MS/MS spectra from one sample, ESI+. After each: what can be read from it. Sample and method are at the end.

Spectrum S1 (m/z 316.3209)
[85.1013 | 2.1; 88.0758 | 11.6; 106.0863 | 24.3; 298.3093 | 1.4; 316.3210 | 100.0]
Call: Composition C19H42NO2+; not identified further. (p = 1.00). Eluted at 596 s.
Fragment ions: 85.1013 C6H13+; 316.3210 precursor

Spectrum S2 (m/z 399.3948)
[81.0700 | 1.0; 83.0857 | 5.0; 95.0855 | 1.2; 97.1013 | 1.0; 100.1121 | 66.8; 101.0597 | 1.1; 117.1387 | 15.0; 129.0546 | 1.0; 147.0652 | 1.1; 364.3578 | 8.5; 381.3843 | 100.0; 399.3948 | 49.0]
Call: C24H51N2O2+; most likely C24H50N2O2 as [M+H]+. No structure assigned. Class: Fatty Acyls. (p = 1.00). Eluted at 568 s.
Candidates for C24H50N2O2 [M+H]+, with the chance of each: 30% N-(6-aminohexyl)-12-hydroxyoctadecanamide, CCCCCCC(O)CCCCCCCCCCC(=O)NCCCCCCN; 4% CCCCCCCCCCCCCCCC(O)CC(=O)NCCCCCCN (in silico); 3% CCCCCCCCC(O)CCCCCCCCC(=O)NCCCCCCN (in silico); 63% other
Fragment ions: 83.0857 C6H11+; 100.1121 C6H14N+; 117.1387 C6H17N2+; 364.3578 C24H46NO+ (loss of H2O + NH3); 381.3843 C24H49N2O+ (loss of H2O); 399.3948 precursor

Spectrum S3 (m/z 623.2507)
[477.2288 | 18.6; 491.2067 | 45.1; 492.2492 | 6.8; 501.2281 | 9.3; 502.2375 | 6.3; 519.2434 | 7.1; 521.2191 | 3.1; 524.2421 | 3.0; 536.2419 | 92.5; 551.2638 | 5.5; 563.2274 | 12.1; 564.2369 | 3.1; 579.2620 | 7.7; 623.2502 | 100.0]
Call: Unknown. Eluted at 668 s.

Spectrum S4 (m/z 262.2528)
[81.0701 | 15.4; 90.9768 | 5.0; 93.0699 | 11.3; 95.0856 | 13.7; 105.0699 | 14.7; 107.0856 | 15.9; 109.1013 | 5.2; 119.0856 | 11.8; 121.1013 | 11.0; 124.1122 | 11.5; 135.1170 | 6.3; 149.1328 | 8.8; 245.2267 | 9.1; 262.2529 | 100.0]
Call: Composition C18H32N+; not identified further. (p = 1.00). Eluted at 564 s.
Fragment ions: 81.0701 C6H9+; 93.0699 C7H9+; 95.0856 C7H11+; 105.0699 C8H9+; 107.0856 C8H11+; 109.1013 C8H13+; 119.0856 C9H11+; 121.1013 C9H13+; 124.1122 C8H14N+; 135.1170 C10H15+; 149.1328 C11H17+; 245.2267 C18H29+ (loss of NH3); 262.2529 precursor

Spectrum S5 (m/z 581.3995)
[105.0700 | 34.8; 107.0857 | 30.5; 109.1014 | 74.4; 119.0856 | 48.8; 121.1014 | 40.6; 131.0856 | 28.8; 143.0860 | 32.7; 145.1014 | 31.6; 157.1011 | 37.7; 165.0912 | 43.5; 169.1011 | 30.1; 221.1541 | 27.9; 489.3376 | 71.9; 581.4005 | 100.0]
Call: Best ion formula, uncertain: C40H53O3+. (p = 0.90). Eluted at 637 s.
Fragment ions: 105.0700 C8H9+; 107.0857 C8H11+; 109.1014 C8H13+; 119.0856 C9H11+; 121.1014 C9H13+; 131.0856 C10H11+; 143.0860 C11H11+; 145.1014 C11H13+; 157.1011 C12H13+; 165.0912 C10H13O2+; 169.1011 C13H13+; 221.1541 C14H21O2+; 489.3376 C33H45O3+ (loss of C7H8); 581.4005 precursor

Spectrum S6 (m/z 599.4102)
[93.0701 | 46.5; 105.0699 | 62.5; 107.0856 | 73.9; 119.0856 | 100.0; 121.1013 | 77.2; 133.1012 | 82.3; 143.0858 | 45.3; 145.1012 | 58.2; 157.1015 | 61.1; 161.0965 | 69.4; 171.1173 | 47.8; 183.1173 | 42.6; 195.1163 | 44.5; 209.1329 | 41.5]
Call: Composition C40H55O4+; not identified further. Class: Prenol lipids. (p = 0.99). Eluted at 610 s.
Fragment ions: 93.0701 C7H9+; 105.0699 C8H9+; 107.0856 C8H11+; 119.0856 C9H11+; 121.1013 C9H13+; 133.1012 C10H13+; 143.0858 C11H11+; 145.1012 C11H13+; 157.1015 C12H13+; 161.0965 C11H13O+; 171.1173 C13H15+; 183.1173 C14H15+; 195.1163 C15H15+; 209.1329 C16H17+

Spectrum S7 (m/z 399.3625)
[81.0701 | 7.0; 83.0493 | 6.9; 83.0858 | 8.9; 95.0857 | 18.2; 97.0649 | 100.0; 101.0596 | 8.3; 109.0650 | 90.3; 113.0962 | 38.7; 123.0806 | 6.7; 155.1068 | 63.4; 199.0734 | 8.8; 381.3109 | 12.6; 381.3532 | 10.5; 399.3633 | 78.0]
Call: C28H47O+; most likely C28H46O as [M+H]+. No structure assigned. Class: Steroids and steroid derivatives. (p = 0.98). Eluted at 624 s.
Candidates for C28H46O [M+H]+, with the chance of each: 20% campest-4-en-3-one, CC(C)C(C)CCC(C)C1CCC2C3CCC4=CC(=O)CCC4(C)C3CCC12C; 5% CCC(C)CCCC(C)C1CCC2C3CCC4=CC(=O)CCC4(C)C3CCC12C; 4% CCC(CCCC1CCC2C3CCC4=CC(=O)CCC4(C)C3CCC12C)C(C)C; 4% CC(C)CCCC(C)C1CCC2C3C(C)CC4=CC(=O)CCC4(C)C3CCC12C; 67% other
Fragment ions: 81.0701 C6H9+; 83.0493 C5H7O+; 83.0858 C6H11+; 95.0857 C7H11+; 97.0649 C6H9O+; 109.0650 C7H9O+; 113.0962 C7H13O+; 123.0806 C8H11O+; 381.3532 C28H45+ (loss of H2O); 399.3633 precursor

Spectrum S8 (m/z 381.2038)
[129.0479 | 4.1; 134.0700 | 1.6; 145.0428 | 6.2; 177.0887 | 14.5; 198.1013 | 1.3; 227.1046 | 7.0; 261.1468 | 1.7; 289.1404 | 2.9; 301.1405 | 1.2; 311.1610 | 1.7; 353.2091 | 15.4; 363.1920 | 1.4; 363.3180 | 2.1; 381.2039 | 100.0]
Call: C22H30NaO4+; most likely C22H30O4 as [M+Na]+. No structure assigned. (p = 0.91). Eluted at 583 s.
Candidates for C22H30O4 [M+Na]+, with the chance of each: 17% CC(C=CC=C(C)C(=O)CC12OC1(C)CC(O)CC2(C)C)=CC=CC=O (in silico); 83% other
Fragment ions: 177.0887 C9H14NaO2+; 227.1046 C13H16NaO2+; 261.1468 C14H22NaO3+; 289.1404 C15H22NaO4+ (loss of C7H8); 301.1405 C16H22NaO4+ (loss of C6H8); 311.1610 C18H24NaO3+ (loss of C4H6O); 353.2091 C21H30NaO3+ (loss of CO); 363.1920 C22H28NaO3+ (loss of H2O); 381.2039 precursor

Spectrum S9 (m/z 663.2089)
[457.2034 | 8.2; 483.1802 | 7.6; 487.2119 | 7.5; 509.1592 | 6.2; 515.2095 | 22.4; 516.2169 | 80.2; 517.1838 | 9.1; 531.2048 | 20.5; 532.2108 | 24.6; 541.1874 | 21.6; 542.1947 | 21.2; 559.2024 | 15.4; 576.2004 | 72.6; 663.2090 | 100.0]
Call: Unknown. Eluted at 665 s.

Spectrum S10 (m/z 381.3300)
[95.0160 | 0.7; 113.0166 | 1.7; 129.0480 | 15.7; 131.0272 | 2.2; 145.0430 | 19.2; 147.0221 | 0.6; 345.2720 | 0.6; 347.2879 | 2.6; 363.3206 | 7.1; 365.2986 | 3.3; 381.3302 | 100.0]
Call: Unknown. Eluted at 628 s.

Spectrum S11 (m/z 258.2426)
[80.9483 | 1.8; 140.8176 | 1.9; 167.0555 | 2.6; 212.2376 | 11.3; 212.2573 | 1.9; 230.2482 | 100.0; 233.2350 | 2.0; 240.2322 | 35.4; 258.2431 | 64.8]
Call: C15H32NO2+; most likely C15H31NO2 as [M+H]+. No structure assigned. (p = 0.94). Eluted at 621 s.
Fragment ions: 212.2376 C14H30N+ (loss of CH2O2); 230.2482 C14H32NO+ (loss of CO); 240.2322 C15H30NO+ (loss of H2O); 258.2431 precursor

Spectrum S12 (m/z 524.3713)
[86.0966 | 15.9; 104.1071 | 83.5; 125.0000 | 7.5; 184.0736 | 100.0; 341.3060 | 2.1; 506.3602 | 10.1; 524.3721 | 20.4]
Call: lysophosphatidylcholine; LPC 18:0; C26H54NO7P; [M+H]+. The spectrum gives chain length, not branching or attachment site. Eluted at 649 s.
Fragment ions: 86.0966 C5H12N+; 104.1071 C5H14NO+; 125.0000 C2H6O4P+; 184.0736 C5H15NO4P+; 506.3602 C26H53NO6P+ (loss of H2O); 524.3721 precursor

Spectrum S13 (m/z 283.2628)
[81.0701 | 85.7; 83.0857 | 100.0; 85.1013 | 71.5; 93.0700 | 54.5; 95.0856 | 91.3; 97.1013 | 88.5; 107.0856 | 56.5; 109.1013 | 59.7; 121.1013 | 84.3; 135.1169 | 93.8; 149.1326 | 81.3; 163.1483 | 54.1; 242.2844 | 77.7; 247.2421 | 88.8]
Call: Composition C18H35O2+; not identified further. (p = 1.00). Eluted at 638 s.
Fragment ions: 81.0701 C6H9+; 83.0857 C6H11+; 85.1013 C6H13+; 93.0700 C7H9+; 95.0856 C7H11+; 97.1013 C7H13+; 107.0856 C8H11+; 109.1013 C8H13+; 121.1013 C9H13+; 135.1169 C10H15+; 149.1326 C11H17+; 247.2421 C18H31+ (loss of 2 H2O)

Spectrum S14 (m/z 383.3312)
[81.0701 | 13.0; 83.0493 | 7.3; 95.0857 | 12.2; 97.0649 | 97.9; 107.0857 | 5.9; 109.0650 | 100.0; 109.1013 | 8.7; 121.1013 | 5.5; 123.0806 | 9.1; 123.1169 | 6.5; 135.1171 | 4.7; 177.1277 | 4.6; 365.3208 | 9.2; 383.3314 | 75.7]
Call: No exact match. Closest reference: Brassicasterol, CC(C)C(C)C=CC(C)C1CCC2C3CC=C4CC(O)CCC4(C)C3CCC12C ([M+H]+ 399.3621), shifted by -16.0313 (-CH4). (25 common, 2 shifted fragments) That gives C27H42O ([M+H]+). Treat the relationship as a lead only. Eluted at 652 s.
Fragment ions: 81.0701 C6H9+; 83.0493 C5H7O+; 95.0857 C7H11+; 97.0649 C6H9O+; 107.0857 C8H11+; 109.0650 C7H9O+; 121.1013 C9H13+; 123.0806 C8H11O+; 123.1169 C9H15+; 135.1171 C10H15+; 177.1277 C12H17O+; 365.3208 C27H41+ (loss of H2O); 383.3314 precursor

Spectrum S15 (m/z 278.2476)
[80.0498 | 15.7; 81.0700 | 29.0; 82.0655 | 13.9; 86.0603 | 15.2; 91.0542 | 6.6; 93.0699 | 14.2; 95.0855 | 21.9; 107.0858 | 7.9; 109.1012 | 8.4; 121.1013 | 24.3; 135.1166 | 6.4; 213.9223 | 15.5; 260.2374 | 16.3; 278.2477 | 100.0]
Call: Composition C18H32NO+; not identified further. (p = 0.98). Eluted at 569 s.
Fragment ions: 80.0498 C5H6N+; 81.0700 C6H9+; 82.0655 C5H8N+; 86.0603 C4H8NO+; 91.0542 C7H7+; 93.0699 C7H9+; 95.0855 C7H11+; 107.0858 C8H11+; 109.1012 C8H13+; 121.1013 C9H13+; 135.1166 C10H15+; 260.2374 C18H30N+ (loss of H2O); 278.2477 precursor

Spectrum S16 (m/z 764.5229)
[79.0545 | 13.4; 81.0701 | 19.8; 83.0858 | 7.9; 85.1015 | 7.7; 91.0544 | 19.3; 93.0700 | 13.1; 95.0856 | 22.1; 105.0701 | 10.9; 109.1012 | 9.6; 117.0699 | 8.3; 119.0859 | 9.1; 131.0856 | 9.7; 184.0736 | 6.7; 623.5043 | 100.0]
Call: Composition C43H75NO8P+; not identified further. Class: Glycerophospholipids. (p = 1.00). Eluted at 652 s.
Fragment ions: 79.0545 C6H7+; 81.0701 C6H9+; 83.0858 C6H11+; 85.1015 C6H13+; 91.0544 C7H7+; 93.0700 C7H9+; 95.0856 C7H11+; 105.0701 C8H9+; 109.1012 C8H13+; 117.0699 C9H9+; 119.0859 C9H11+; 131.0856 C10H11+; 184.0736 C5H15NO4P+; 623.5043 C41H67O4+

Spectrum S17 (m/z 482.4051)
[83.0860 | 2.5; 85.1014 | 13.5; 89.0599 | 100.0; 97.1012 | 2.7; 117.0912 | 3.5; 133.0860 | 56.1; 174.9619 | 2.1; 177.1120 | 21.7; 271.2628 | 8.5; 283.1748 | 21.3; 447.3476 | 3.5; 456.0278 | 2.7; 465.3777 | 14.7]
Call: C25H56NO7+; most likely C25H52O7 as [M+NH4]+. No structure assigned. (p = 0.91). Eluted at 666 s.
Candidates for C25H52O7 [M+NH4]+, with the chance of each: 28% CCCCCCCCCCCCCOCCOCCOCCOCCOCCOCCO; 6% CCCCCCCCCCCC(C)OCCOCCOCCOCCOCCOCCO (in silico); 66% other
Fragment ions: 85.1014 C6H13+; 283.1748 C12H27O7+; 465.3777 C25H53O7+ (loss of NH3)

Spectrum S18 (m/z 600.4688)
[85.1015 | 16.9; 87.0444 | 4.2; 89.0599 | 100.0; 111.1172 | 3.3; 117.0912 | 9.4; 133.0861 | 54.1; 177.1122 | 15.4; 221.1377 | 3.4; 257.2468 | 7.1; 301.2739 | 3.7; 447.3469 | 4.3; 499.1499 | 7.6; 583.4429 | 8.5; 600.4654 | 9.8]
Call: C30H66NO10+; most likely C30H62O10 as [M+NH4]+. No structure assigned. (p = 0.95). Eluted at 650 s.
Candidates for C30H62O10 [M+NH4]+, with the chance of each: 51% CCCCCCCCCCOCC(C)OCC(C)OCCOCCOCCOCCOCCOCCOCCO; 3% Polidocanol, CCCCCCCCCCCCOCCOCCOCCOCCOCCOCCOCCOCCOCCO; 46% other
Fragment ions: 85.1015 C6H13+; 87.0444 C4H7O2+; 89.0599 C4H9O2+; 117.0912 C6H13O2+; 133.0861 C6H13O3+; 177.1122 C8H17O4+; 257.2468 C16H33O2+; 583.4429 C30H63O10+ (loss of NH3); 600.4654 precursor

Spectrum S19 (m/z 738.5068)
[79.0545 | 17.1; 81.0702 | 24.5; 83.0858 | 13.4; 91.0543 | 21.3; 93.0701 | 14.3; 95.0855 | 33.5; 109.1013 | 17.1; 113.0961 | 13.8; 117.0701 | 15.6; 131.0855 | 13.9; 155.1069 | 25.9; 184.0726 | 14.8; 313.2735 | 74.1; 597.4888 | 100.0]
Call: Composition C41H73NO8P+; not identified further. Class: Glycerophospholipids. (p = 1.00). Eluted at 648 s.
Fragment ions: 79.0545 C6H7+; 81.0702 C6H9+; 83.0858 C6H11+; 91.0543 C7H7+; 93.0701 C7H9+; 95.0855 C7H11+; 109.1013 C8H13+; 113.0961 C7H13O+; 117.0701 C9H9+; 131.0855 C10H11+; 155.1069 C9H15O2+; 184.0726 C5H15NO4P+; 313.2735 C19H37O3+; 597.4888 C39H65O4+

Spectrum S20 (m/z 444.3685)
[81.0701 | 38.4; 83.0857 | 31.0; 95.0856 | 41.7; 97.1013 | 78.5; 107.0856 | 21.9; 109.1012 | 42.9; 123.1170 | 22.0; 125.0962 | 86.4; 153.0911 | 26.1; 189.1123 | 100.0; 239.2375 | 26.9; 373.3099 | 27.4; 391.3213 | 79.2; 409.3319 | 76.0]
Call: Composition C25H50NO5+; not identified further. (p = 0.97). Eluted at 664 s.
Fragment ions: 81.0701 C6H9+; 83.0857 C6H11+; 95.0856 C7H11+; 97.1013 C7H13+; 107.0856 C8H11+; 109.1012 C8H13+; 123.1170 C9H15+; 125.0962 C8H13O+; 153.0911 C9H13O2+; 189.1123 C9H17O4+; 239.2375 C16H31O+; 373.3099 C25H41O2+ (loss of H9NO3); 391.3213 C25H43O3+ (loss of 2 H2O + NH3); 409.3319 C25H45O4+ (loss of H2O + NH3)

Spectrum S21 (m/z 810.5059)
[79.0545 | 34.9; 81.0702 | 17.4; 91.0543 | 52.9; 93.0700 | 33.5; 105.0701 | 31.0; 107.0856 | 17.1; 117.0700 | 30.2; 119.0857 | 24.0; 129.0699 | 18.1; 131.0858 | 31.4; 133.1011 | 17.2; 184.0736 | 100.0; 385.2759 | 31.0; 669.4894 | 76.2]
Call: Composition C47H73NO8P+; not identified further. (p = 0.97). Eluted at 648 s.
Fragment ions: 79.0545 C6H7+; 81.0702 C6H9+; 91.0543 C7H7+; 93.0700 C7H9+; 105.0701 C8H9+; 107.0856 C8H11+; 117.0700 C9H9+; 119.0857 C9H11+; 129.0699 C10H9+; 131.0858 C10H11+; 133.1011 C10H13+; 184.0736 C5H15NO4P+; 385.2759 C28H35N+•; 669.4894 C45H65O4+

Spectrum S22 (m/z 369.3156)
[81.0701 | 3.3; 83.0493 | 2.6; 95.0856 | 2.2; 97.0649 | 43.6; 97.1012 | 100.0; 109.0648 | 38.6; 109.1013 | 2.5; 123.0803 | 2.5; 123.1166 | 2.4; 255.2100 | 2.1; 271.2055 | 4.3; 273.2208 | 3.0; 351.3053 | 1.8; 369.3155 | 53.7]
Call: Composition C26H41O+; not identified further. Class: Steroids and steroid derivatives. (p = 1.00). Eluted at 615 s.
Fragment ions: 97.0649 C6H9O+; 97.1012 C7H13+; 109.0648 C7H9O+; 271.2055 C19H27O+ (loss of C7H14); 369.3155 precursor

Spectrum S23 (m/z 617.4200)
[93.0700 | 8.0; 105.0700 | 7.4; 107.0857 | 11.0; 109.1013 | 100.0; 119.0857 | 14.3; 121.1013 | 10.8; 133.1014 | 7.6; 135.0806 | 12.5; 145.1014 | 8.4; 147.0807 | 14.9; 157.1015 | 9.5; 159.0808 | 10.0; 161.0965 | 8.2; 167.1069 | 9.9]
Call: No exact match. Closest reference: Fucoxanthin, CC(=O)OC1CC(C)(C)C(=C=CC(C)=CC=CC(C)=CC=CC=C(C)C=CC=C(C)C(=O)CC23OC2(C)CC(O)CC3(C)C)C(C)(O)C1 ([M+H]+ 659.4306), shifted by -42.0106 (-C2H2O). 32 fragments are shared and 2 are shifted. So [M+H]+ of C40H56O5. Likely change: an acetyl group removed. The formula is firmer than the structure. Eluted at 630 s.
Fragment ions: 93.0700 C7H9+; 105.0700 C8H9+; 107.0857 C8H11+; 109.1013 C8H13+; 119.0857 C9H11+; 121.1013 C9H13+; 133.1014 C10H13+; 135.0806 C9H11O+; 145.1014 C11H13+; 147.0807 C10H11O+; 157.1015 C12H13+; 159.0808 C11H11O+; 161.0965 C11H13O+

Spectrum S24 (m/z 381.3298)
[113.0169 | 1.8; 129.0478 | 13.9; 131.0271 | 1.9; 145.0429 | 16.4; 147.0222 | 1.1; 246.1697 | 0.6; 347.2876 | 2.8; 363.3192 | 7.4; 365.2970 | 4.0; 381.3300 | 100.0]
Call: No confident match or formula. Eluted at 611 s.

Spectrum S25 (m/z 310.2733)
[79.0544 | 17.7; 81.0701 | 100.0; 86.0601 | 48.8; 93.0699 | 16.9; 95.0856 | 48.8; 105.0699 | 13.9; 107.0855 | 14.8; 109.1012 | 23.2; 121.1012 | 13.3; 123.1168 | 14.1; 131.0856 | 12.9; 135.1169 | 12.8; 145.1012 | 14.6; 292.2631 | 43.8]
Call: Composition C19H36NO2+; not identified further. (p = 1.00). Eluted at 578 s.
Fragment ions: 79.0544 C6H7+; 81.0701 C6H9+; 86.0601 C4H8NO+; 93.0699 C7H9+; 95.0856 C7H11+; 105.0699 C8H9+; 107.0855 C8H11+; 109.1012 C8H13+; 121.1012 C9H13+; 123.1168 C9H15+; 131.0856 C10H11+; 135.1169 C10H15+; 145.1012 C11H13+; 292.2631 C19H34NO+ (loss of H2O)

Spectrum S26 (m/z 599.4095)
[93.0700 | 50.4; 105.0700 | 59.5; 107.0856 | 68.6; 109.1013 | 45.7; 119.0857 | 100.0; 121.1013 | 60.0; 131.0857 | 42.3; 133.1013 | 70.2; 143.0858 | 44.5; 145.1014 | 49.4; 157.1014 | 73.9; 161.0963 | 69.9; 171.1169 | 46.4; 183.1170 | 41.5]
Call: Composition C40H55O4+; not identified further. Class: Prenol lipids. (p = 0.99). Eluted at 640 s.
Fragment ions: 93.0700 C7H9+; 105.0700 C8H9+; 107.0856 C8H11+; 109.1013 C8H13+; 119.0857 C9H11+; 121.1013 C9H13+; 131.0857 C10H11+; 133.1013 C10H13+; 143.0858 C11H11+; 145.1014 C11H13+; 157.1014 C12H13+; 161.0963 C11H13O+; 171.1169 C13H15+; 183.1170 C14H15+

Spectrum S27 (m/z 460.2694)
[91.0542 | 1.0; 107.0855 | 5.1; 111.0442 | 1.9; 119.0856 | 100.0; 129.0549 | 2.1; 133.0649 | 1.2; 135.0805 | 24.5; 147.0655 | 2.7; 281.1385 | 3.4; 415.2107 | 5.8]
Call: Best ion formula, uncertain: C26H38NO6+. Another ion of the same compound would help confirm this. (p = 0.75). Eluted at 580 s.
Fragment ions: 107.0855 C8H11+; 119.0856 C9H11+; 135.0805 C9H11O+; 415.2107 C24H31O6+ (loss of C2H7N)

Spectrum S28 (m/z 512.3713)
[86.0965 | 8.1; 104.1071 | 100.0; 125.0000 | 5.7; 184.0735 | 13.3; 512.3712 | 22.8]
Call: Composition C25H55NO7P+; not identified further. Class: Glycerophospholipids. (p = 0.99). Eluted at 609 s.
Fragment ions: 86.0965 C5H12N+; 104.1071 C5H14NO+; 125.0000 C2H6O4P+; 184.0735 C5H15NO4P+; 512.3712 precursor

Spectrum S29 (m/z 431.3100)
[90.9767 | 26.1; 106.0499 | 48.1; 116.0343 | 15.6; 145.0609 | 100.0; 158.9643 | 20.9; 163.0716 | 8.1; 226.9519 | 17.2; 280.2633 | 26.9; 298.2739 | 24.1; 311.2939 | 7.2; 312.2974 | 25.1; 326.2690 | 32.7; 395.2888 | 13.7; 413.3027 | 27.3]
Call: C22H43N2O6+; most likely C22H42N2O6 as [M+H]+. No structure assigned. Class: Carboxylic acids and derivatives. (p = 0.99). Eluted at 617 s.
Candidates for C22H42N2O6 [M+H]+, with the chance of each: 30% N-3-hydroxy-13-methyl-hexadecanoyl glycyl-serine, CC(C)CCCCCCCCCCCC(O)CC(=O)NCC(=O)NC(CO)C(=O)O; 3% CCCCCCCCCCCCCCC(O)CC(=O)NCC(=O)NC(CO)C(=O)O (in silico); 3% CCCC(C)CCCCCCCCCC(O)CC(=O)NCC(=O)NC(CO)C(=O)O; 64% other
Fragment ions: 106.0499 C3H8NO3+; 116.0343 C4H6NO3+; 145.0609 C5H9N2O3+; 163.0716 C5H11N2O4+; 280.2633 C18H34NO+; 298.2739 C18H36NO2+; 311.2939 C20H39O2+; 326.2690 C19H36NO3+; 413.3027 C22H41N2O5+ (loss of H2O)

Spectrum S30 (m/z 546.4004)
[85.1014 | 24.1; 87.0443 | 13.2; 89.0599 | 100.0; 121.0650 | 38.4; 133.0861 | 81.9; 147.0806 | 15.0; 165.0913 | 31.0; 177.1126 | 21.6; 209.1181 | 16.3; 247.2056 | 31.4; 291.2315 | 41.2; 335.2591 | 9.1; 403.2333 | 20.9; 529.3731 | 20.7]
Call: Composition C29H56NO8+; not identified further. (p = 1.00). Eluted at 641 s.
Fragment ions: 85.1014 C6H13+; 87.0443 C4H7O2+; 121.0650 C8H9O+; 147.0806 C10H11O+; 165.0913 C10H13O2+; 209.1181 C12H17O3+; 247.2056 C17H27O+; 291.2315 C19H31O2+; 403.2333 C20H35O8+; 529.3731 C29H53O8+ (loss of NH3)

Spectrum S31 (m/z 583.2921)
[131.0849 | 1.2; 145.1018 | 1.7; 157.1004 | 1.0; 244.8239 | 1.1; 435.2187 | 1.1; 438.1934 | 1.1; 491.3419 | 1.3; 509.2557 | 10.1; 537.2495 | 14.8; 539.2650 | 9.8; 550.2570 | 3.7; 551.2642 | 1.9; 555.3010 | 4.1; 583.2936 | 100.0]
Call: C34H39N4O5+; most likely C34H38N4O5 as [M+H]+. No structure assigned. Class: Tetrapyrroles and derivatives. (p = 0.92). Eluted at 633 s.
Candidates for C34H38N4O5 [M+H]+, with the chance of each: 41% COC(=O)CCC1=C(C)c2cc3cc(C)c(cc4[nH]c(cc5nc(cc1n2)C(CCC(=O)OC)=C5C)c(C)c4C(C)O)[nH]3; 15% COC(=O)CCC1=C(C)c2cc3[nH]c(cc3C)cc3[nH]c(cc4nc(cc1n2)C(CCC(=O)OC)=C4C)c(C(C)O)c3C; 44% other
Fragment ions: 131.0849 C10H11+; 145.1018 C11H13+; 157.1004 C12H13+; 435.2187 C28H27N4O+; 509.2557 C31H33N4O3+ (loss of C3H6O2); 537.2495 C32H33N4O4+ (loss of C2H6O); 539.2650 C32H35N4O4+ (loss of C2H4O); 550.2570 C33H34N4O4+•; 551.2642 C33H35N4O4+ (loss of CH4O); 583.2936 precursor

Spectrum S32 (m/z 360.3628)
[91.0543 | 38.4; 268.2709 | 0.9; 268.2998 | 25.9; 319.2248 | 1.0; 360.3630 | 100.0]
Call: [M]+ of C25H46N: Cetalkonium, CCCCCCCCCCCCCCCC[N+](C)(C)Cc1ccccc1, or an isomer much like it. Class: Benzene and substituted derivatives. (p = 0.97). Eluted at 638 s.
Candidates for C25H46N [M]+, with the chance of each: 97% Cetalkonium, CCCCCCCCCCCCCCCC[N+](C)(C)Cc1ccccc1; 3% other
Fragment ions: 91.0543 C7H7+; 268.2998 C18H38N+ (loss of C7H8); 360.3630 precursor

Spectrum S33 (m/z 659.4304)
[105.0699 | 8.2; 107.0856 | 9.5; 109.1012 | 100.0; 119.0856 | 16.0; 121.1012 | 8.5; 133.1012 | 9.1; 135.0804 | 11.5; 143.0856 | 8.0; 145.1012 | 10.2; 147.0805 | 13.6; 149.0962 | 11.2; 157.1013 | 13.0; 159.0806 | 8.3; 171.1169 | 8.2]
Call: Fucoxanthin, C42H58O6, [M+H]+, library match (level 2). SMILES CC(=O)OC1CC(C)(C)C(=C=CC(C)=CC=CC(C)=CC=CC=C(C)C=CC=C(C)C(=O)CC23OC2(C)CC(O)CC3(C)C)C(C)(O)C1. Eluted at 659 s.
Fragment ions: 105.0699 C8H9+; 107.0856 C8H11+; 109.1012 C8H13+; 119.0856 C9H11+; 121.1012 C9H13+; 133.1012 C10H13+; 135.0804 C9H11O+; 143.0856 C11H11+; 145.1012 C11H13+; 147.0805 C10H11O+; 149.0962 C10H13O+; 157.1013 C12H13+; 159.0806 C11H11O+; 171.1169 C13H15+

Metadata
Source given for the study: environmental samples
Mass spectrometer: Q Exactive
Study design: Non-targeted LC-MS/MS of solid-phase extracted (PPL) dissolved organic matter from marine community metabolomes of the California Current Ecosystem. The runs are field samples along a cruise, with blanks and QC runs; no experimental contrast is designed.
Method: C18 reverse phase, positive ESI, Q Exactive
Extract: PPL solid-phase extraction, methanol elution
Material: seawater dissolved organic matter
Study: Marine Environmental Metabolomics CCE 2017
